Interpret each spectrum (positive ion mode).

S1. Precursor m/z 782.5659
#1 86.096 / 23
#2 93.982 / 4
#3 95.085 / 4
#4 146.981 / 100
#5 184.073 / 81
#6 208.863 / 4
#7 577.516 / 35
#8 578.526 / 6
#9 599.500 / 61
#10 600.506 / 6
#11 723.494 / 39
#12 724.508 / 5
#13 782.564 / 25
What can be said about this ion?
[M+Na]+ of PC 34:1, C42H82NO8P. RT = 13.3 min CE 30.
Assigned peaks: 782.564: C42H82NNaO8P+ precursor | 577.516: C35H70NaO4+ | 146.981: C2H5NaO4P+ | 95.085: C7H11+ | 86.096: C5H12N+

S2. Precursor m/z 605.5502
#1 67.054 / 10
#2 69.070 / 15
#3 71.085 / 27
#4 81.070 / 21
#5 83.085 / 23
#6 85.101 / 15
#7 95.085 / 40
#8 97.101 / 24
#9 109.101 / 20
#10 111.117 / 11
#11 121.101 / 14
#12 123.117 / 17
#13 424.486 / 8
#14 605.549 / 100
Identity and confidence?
Ion C39H73O4+, likely [M+H-H2O]+ of C39H74O5; structure open. Likely class: Glycerolipids. RT = 13.3 min CE 30.
Assigned peaks: 605.549: C39H73O4+ precursor | 123.117: C9H15+ | 121.101: C9H13+ | 111.117: C8H15+ | 109.101: C8H13+ | 97.101: C7H13+ | 95.085: C7H11+ | 85.101: C6H13+ | 83.085: C6H11+ | 81.070: C6H9+ | 71.085: C5H11+ | 69.070: C5H9+ | 67.054: C5H7+

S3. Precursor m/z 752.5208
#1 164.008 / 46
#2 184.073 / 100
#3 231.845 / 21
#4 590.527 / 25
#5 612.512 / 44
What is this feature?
Composition C40H76NNaO8P+; not identified further. Likely class: Glycerophospholipids. This ion alone may not settle the call. RT = 13.2 min CE 30.
Assigned peaks: 612.512: C36H71NO4P+ | 164.008: C2H8NNaO4P+

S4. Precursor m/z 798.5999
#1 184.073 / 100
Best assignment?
Ion formula probably C45H85NO8P+. RT = 13.1 min CE 30.
Assigned peaks: 184.073: C5H15NO4P+

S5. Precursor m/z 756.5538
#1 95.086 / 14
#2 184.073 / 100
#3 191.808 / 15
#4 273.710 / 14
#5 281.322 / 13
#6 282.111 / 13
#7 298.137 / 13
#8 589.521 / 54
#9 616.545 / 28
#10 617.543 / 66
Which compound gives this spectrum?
[M+H]+ of PC 34:3, C42H78NO8P (rule-based lipid annotation). Sum composition; the individual chains are not resolved. RT = 13.3 min CE 30.
Assigned peaks: 589.521: C41H67NO+• | 184.073: C5H15NO4P+ | 95.086: C7H11+

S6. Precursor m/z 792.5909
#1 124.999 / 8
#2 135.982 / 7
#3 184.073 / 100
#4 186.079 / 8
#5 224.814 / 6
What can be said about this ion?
ether phosphatidylcholine; PC O-38:6; C46H82NO7P; [M+H]+. Only the total of carbons and double bonds is known. RT = 13.2 min CE 30.
Assigned peaks: 184.073: C5H15NO4P+ | 124.999: C2H6O4P+

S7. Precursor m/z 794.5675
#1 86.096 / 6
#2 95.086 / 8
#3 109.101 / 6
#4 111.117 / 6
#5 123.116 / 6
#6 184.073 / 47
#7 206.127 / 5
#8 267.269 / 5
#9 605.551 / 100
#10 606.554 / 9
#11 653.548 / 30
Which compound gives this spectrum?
Composition C43H82NNaO8P+; not identified further. This ion alone may not settle the call. RT = 13.3 min CE 30.
Assigned peaks: 605.551: C39H73O4+ | 123.116: C9H15+ | 111.117: C8H15+ | 109.101: C8H13+ | 95.086: C7H11+ | 86.096: C5H12N+

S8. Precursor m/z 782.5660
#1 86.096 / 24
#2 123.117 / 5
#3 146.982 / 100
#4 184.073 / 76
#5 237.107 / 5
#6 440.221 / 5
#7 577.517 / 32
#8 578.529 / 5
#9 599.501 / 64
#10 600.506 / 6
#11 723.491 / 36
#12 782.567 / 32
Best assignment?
[M+Na]+ of PC 34:1, C42H82NO8P. RT = 13.1 min CE 30.
Assigned peaks: 782.567: C42H82NNaO8P+ precursor | 723.491: C39H73NaO8P+ (loss of C3H9N) | 578.529: C40H68NO+ | 577.517: C37H69O4+ | 146.982: C2H5NaO4P+ | 123.117: C9H15+ | 86.096: C5H12N+

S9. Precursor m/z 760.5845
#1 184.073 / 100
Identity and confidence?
Ion C42H83NO8P+, likely [M+H]+ of C42H82NO8P; structure open. Likely class: Glycerophospholipids. RT = 13.3 min CE 30.
Assigned peaks: 184.073: C5H15NO4P+

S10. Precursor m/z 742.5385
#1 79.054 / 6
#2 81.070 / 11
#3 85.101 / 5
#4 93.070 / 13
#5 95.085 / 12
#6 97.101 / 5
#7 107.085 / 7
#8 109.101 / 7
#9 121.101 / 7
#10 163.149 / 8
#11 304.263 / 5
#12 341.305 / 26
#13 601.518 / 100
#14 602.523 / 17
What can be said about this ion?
Level 3: PE 36:3 | C41H76NO8P | [M+H]+. RT = 13.3 min CE 30.
Assigned peaks: 601.518: C39H69O4+ | 341.305: C21H41O3+ | 304.263: C20H34NO+ | 163.149: C12H19+ | 121.101: C9H13+ | 109.101: C8H13+ | 107.085: C8H11+ | 97.101: C7H13+ | 95.085: C7H11+ | 93.070: C7H9+ | 85.101: C6H13+ | 81.070: C6H9+ | 79.054: C6H7+

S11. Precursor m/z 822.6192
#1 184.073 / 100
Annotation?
No annotation. RT = 13.2 min CE 30.

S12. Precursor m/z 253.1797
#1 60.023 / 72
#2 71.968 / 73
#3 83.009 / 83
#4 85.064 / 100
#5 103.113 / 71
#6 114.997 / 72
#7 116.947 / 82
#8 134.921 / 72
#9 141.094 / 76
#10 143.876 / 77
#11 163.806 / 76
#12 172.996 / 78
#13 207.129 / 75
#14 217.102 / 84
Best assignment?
Unassigned. RT = 13.3 min CE 30.

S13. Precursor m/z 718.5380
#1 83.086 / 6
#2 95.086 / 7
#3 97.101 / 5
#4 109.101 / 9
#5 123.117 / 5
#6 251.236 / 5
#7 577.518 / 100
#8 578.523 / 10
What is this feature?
Fragments are those of a phosphatidylethanolamine. Mass fits PE 34:1, C39H76NO8P, as [M+H]+. RT = 13.3 min CE 30.
Assigned peaks: 577.518: C37H69O4+ | 251.236: C17H31O+ | 123.117: C9H15+ | 109.101: C8H13+ | 97.101: C7H13+ | 95.086: C7H11+ | 83.086: C6H11+

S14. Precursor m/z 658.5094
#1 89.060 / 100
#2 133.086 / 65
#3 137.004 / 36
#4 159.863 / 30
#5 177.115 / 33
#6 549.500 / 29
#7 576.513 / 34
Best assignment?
Composition C33H72NO11+; not identified further. Likely class: Organooxygen compounds. RT = 13.2 min CE 30.
Assigned peaks: 177.115: C11H15NO+• | 133.086: C6H13O3+ | 89.060: C4H9O2+

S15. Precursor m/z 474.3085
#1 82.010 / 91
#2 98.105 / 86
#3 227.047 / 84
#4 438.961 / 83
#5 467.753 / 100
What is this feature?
Unknown. RT = 13.2 min CE 30.

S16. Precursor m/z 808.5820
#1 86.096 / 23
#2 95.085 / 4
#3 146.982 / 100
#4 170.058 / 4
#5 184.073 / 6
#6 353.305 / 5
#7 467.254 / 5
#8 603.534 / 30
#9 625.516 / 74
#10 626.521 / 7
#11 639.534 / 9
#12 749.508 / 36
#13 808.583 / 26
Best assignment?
Composition C44H84NNaO8P+; not identified further. Likely class: Glycerophospholipids. RT = 13.1 min CE 30.
Assigned peaks: 808.583: C44H84NNaO8P+ precursor | 749.508: C41H75NaO8P+ (loss of C3H9N) | 639.534: C42H71O4+ | 603.534: C39H71O4+ | 353.305: C22H41O3+ | 146.982: C2H5NaO4P+ | 95.085: C7H11+ | 86.096: C5H12N+

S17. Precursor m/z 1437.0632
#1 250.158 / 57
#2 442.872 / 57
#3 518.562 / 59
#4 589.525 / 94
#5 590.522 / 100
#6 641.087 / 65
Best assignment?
Not annotated. RT = 13.1 min CE 30.

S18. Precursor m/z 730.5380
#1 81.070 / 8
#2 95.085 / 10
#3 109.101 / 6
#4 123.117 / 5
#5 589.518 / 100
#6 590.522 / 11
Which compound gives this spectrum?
PE 35:2, C40H76NO8P, [M+H]+; phosphatidylethanolamine by its class-specific fragments. Only the total of carbons and double bonds is known. RT = 13.3 min CE 30.
Assigned peaks: 589.518: C38H69O4+ | 123.117: C9H15+ | 109.101: C8H13+ | 95.085: C7H11+ | 81.070: C6H9+

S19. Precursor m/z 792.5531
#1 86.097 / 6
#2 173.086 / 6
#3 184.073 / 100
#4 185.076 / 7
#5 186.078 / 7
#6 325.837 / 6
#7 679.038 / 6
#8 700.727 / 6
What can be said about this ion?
Ion formula probably C45H79NO8P+. RT = 13.1 min CE 30.
Assigned peaks: 184.073: C5H15NO4P+ | 86.097: C5H12N+

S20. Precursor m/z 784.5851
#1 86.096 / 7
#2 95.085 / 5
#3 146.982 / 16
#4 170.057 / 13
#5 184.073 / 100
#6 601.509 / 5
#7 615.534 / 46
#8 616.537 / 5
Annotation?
Ion C44H83NO8P+, likely [M+H]+ of C44H82NO8P; structure open. Likely class: Glycerophospholipids. RT = 13.3 min CE 30.
Assigned peaks: 615.534: C40H71O4+ | 184.073: C5H15NO4P+ | 170.057: C4H13NO4P+ | 95.085: C7H11+ | 86.096: C5H12N+
Chance of each structure for C44H82NO8P [M+H]+: CCCCCC=CCC=CCCCCCCCC(=O)OCC(COP(=O)(O)OCCN(C)C)OC(=O)CCCCCCCCC=CCCCCCCCC (in silico): 0.10 | other: 0.90

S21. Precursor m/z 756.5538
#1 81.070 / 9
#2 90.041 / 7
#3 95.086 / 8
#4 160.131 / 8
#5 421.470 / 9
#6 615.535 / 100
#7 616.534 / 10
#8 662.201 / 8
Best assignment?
PE 37:3, C42H78NO8P, [M+H]+; phosphatidylethanolamine by its class-specific fragments. Sum composition; the individual chains are not resolved. RT = 13.2 min CE 30.
Assigned peaks: 615.535: C40H71O4+ | 95.086: C7H11+ | 81.070: C6H9+

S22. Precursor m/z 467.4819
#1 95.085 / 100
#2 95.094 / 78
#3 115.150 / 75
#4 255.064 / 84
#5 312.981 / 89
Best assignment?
Not annotated. RT = 13.2 min CE 30.

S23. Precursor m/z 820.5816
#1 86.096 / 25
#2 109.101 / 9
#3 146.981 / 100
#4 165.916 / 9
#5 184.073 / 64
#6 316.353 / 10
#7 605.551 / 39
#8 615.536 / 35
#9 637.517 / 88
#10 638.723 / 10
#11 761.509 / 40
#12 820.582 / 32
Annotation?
Ion formula probably C45H84NNaO8P+. RT = 13.2 min CE 30.
Assigned peaks: 820.582: C45H84NNaO8P+ precursor | 761.509: C42H75NaO8P+ (loss of C3H9N) | 615.536: C43H69NO+• | 146.981: C2H5NaO4P+ | 109.101: C8H13+ | 86.096: C5H12N+

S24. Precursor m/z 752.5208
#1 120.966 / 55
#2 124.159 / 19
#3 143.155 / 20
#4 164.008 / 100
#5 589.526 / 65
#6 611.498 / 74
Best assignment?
Ion C40H76NNaO8P+, likely [M+Na]+ of C40H76NO8P; structure open. Likely class: Glycerophospholipids. RT = 13.1 min CE 30.
Assigned peaks: 611.498: C38H68NaO4+ | 164.008: C2H8NNaO4P+

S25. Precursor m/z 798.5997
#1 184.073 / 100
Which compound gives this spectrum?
Ion formula probably C45H85NO8P+. RT = 13.2 min CE 30.
Assigned peaks: 184.073: C5H15NO4P+

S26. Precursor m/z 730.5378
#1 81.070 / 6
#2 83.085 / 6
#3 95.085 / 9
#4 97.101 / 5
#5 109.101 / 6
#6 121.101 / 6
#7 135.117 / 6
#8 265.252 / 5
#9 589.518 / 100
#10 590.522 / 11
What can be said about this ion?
Fragments are those of a phosphatidylethanolamine. Mass fits PE 35:2, C40H76NO8P, as [M+H]+. Sum composition; the individual chains are not resolved. RT = 13.1 min CE 30.
Assigned peaks: 589.518: C38H69O4+ | 265.252: C18H33O+ | 135.117: C10H15+ | 121.101: C9H13+ | 109.101: C8H13+ | 97.101: C7H13+ | 95.085: C7H11+ | 83.085: C6H11+ | 81.070: C6H9+

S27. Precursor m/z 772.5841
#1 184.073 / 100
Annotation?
Composition C43H83NO8P+; not identified further. RT = 13.2 min CE 30.
Assigned peaks: 184.073: C5H15NO4P+

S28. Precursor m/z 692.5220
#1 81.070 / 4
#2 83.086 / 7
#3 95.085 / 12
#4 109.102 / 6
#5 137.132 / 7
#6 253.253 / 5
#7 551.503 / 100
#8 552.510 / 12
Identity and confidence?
Fragments are those of a phosphatidylethanolamine. Mass fits PE 32:0, C37H74NO8P, as [M+H]+. RT = 13.3 min CE 30.
Assigned peaks: 551.503: C35H67O4+ | 253.253: C17H33O+ | 137.132: C10H17+ | 109.102: C8H13+ | 95.085: C7H11+ | 83.086: C6H11+ | 81.070: C6H9+

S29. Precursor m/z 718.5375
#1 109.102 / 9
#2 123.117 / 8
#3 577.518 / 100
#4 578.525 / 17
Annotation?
Ion C39H77NO8P+, likely [M+H]+ of C39H76NO8P; structure open. Likely class: Glycerophospholipids. RT = 13.1 min CE 30.
Assigned peaks: 578.525: C33H73NO4P+ | 577.518: C37H69O4+ | 123.117: C9H15+

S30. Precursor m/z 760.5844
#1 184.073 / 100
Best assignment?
Ion C42H83NO8P+, likely [M+H]+ of C42H82NO8P; structure open. RT = 13.2 min CE 30.
Assigned peaks: 184.073: C5H15NO4P+

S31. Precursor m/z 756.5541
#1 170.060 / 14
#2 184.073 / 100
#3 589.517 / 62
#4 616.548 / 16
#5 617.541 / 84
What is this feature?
Lipid: PC 34:3 (C42H78NO8P, [M+H]+). Only the total of carbons and double bonds is known. RT = 13.3 min CE 30.
Assigned peaks: 589.517: C38H69O4+ | 184.073: C5H15NO4P+ | 170.060: C11H8NO+

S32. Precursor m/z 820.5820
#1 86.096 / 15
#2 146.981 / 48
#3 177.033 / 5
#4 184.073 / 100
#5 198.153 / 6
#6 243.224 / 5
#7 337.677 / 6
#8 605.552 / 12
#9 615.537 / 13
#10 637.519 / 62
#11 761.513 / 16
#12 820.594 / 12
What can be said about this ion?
Composition C45H84NNaO8P+; not identified further. Likely class: Glycerophospholipids. This ion alone may not settle the call. RT = 13.3 min CE 30.
Assigned peaks: 637.519: C42H69O4+ | 615.537: C43H69NO+• | 605.552: C42H71NO+• | 146.981: C2H5NaO4P+ | 86.096: C5H12N+

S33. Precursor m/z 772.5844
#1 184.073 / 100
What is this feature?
Composition C43H83NO8P+; not identified further. Likely class: Glycerophospholipids. RT = 13.3 min CE 30.
Assigned peaks: 184.073: C5H15NO4P+

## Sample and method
Source: Caenorhabditis elegans
Instrument: Thermo Orbitrap ID-X Tribrid
Study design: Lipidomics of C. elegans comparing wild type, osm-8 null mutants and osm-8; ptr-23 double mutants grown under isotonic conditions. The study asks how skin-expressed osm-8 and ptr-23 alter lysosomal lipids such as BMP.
Sample: genotype: wild type; medium: NGM plates with OP50, 51 mM NaCl; time: day 1 adult; method: positive mode lipidomics, C18; material: whole worms (day 1 adults)
Study: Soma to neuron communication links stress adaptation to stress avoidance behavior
